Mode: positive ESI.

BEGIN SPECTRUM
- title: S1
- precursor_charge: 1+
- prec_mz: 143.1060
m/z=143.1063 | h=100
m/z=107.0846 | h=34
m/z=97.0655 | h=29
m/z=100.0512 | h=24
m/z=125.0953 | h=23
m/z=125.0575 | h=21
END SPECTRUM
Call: C8H15O2+; most likely C8H14O2 as [M+H]+. No structure assigned. (p = 0.88). Observed at 54 s.
Chance of each structure: (4-methyl-7-oxabicyclo[2.2.1]heptan-1-yl)methanol, CC12CCC(CO)(CC1)O2 as [M+H]+, p=0.14 | Rengyol, OCCC1(O)CCC(O)CC1 as [M+H-H2O]+, p=0.10 | CC12CC(CO)C(CO1)C2 as [M+H]+, p=0.06 | something else, p=0.70
Peak assignments: 97.0655 = C6H9O+ (C2H6O lost) | 107.0846 = C8H11+ (2 H2O lost) | 125.0953 = C8H13O+ (H2O lost) | 143.1063 = precursor

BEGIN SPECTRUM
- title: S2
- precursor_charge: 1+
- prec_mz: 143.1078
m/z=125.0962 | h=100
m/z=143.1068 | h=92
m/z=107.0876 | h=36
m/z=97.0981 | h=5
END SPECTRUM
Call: C8H15O2+; most likely C8H14O2 as [M+H]+. No structure assigned. (p = 0.97). Observed at 60 s.
Chance of each structure for C8H14O2 [M+H]+: gamma-Octanolactone, CCCCC1CCC(=O)O1, p=0.14 | Octane-2,3-dione, CCCCCC(=O)C(C)=O, p=0.05 | 2,2,5,5-tetramethyloxolan-3-one, CC1(C)CC(=O)C(C)(C)O1, p=0.03 | something else, p=0.78
Peak assignments: 125.0962 = C8H13O+ (H2O lost) | 143.1068 = precursor

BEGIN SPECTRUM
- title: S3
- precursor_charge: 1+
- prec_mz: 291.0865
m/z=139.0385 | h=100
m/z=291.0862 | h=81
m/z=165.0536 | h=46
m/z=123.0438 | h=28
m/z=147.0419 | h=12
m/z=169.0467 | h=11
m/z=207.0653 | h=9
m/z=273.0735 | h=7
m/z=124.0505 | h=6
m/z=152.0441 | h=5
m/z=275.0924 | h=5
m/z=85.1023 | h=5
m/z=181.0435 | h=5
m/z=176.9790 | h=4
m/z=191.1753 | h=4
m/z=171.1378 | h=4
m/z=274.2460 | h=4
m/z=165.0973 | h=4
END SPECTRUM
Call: Formula C15H14O6, ion [M+H]+. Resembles epicatechin (Oc1cc(O)c2c(c1)OC(c1ccc(O)c(O)c1)C(O)C2) but not peak for peak; possibly an isomer. Alternative with the same formula: 3`,4,4`,5,7-Pentahydroxyflavan (Oc1cc(O)c2c(c1)OC(c1ccc(O)c(O)c1)CC2O). Observed at 124 s.
Peak assignments: 123.0438 = C7H7O2+ | 139.0385 = C7H7O3+ | 165.0536 = C9H9O3+ | 207.0653 = C11H11O4+ (C4H4O2 lost) | 273.0735 = C15H13O5+ (H2O lost) | 291.0862 = precursor

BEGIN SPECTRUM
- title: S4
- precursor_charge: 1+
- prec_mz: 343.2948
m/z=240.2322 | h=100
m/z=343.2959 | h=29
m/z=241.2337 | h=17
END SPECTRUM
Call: Composition C19H39N2O3+; not identified further. Likely class: Carboxylic acids and derivatives. (p = 1.00). Observed at 277 s.
Peak assignments: 240.2322 = C15H30NO+ | 343.2959 = precursor

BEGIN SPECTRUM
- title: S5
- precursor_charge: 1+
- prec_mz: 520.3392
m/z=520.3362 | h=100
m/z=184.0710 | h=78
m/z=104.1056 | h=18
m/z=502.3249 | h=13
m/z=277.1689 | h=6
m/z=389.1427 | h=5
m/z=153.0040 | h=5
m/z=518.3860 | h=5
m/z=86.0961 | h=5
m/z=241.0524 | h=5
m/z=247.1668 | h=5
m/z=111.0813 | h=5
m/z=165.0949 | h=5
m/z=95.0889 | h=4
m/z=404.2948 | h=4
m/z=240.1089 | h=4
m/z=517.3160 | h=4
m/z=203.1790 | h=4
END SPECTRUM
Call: LPC 18:2, C26H50NO7P, [M+H]+; lysophosphatidylcholine by its class-specific fragments. Double-bond position and branching are not determined. Observed at 340 s.
Peak assignments: 86.0961 = C5H12N+ | 104.1056 = C5H14NO+ | 111.0813 = C7H11O+ | 203.1790 = C15H23+ | 404.2948 = C21H43NO4P+ | 502.3249 = C26H49NO6P+ (H2O lost) | 520.3362 = precursor

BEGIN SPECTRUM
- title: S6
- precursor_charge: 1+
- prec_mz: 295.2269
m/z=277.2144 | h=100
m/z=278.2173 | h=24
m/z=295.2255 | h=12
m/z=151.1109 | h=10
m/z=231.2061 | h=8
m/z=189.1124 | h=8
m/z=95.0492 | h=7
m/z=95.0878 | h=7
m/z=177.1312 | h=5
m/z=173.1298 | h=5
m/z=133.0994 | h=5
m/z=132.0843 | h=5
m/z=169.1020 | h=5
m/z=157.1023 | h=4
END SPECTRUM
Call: Composition C18H31O3+; not identified further. (p = 1.00). Observed at 370 s.
Peak assignments: 95.0492 = C6H7O+ | 151.1109 = C10H15O+ | 277.2144 = C18H29O2+ (H2O lost) | 295.2255 = precursor

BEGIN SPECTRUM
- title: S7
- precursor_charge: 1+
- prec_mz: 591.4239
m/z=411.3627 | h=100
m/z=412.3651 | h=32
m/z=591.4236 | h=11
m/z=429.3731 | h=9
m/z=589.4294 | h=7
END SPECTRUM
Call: C35H59O7+; most likely C35H58O7 as [M+H]+. No structure assigned. (p = 0.95). Observed at 436 s.
Chance of each structure for C35H58O7 [M+H]+: CCC(CCC(C)C1CCC2C3C(=O)C=C4CC(OC5OC(CO)C(O)C(O)C5O)CCC4(C)C3CCC12C)C(C)C, p=0.47 | something else, p=0.53
Peak assignments: 411.3627 = C29H47O+ | 429.3731 = C29H49O2+ | 591.4236 = precursor

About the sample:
Mass spectrometer: maXis
Study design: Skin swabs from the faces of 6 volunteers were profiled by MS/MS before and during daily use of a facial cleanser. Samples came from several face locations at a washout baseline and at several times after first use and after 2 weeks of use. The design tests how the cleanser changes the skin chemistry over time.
Run type: blank
Title: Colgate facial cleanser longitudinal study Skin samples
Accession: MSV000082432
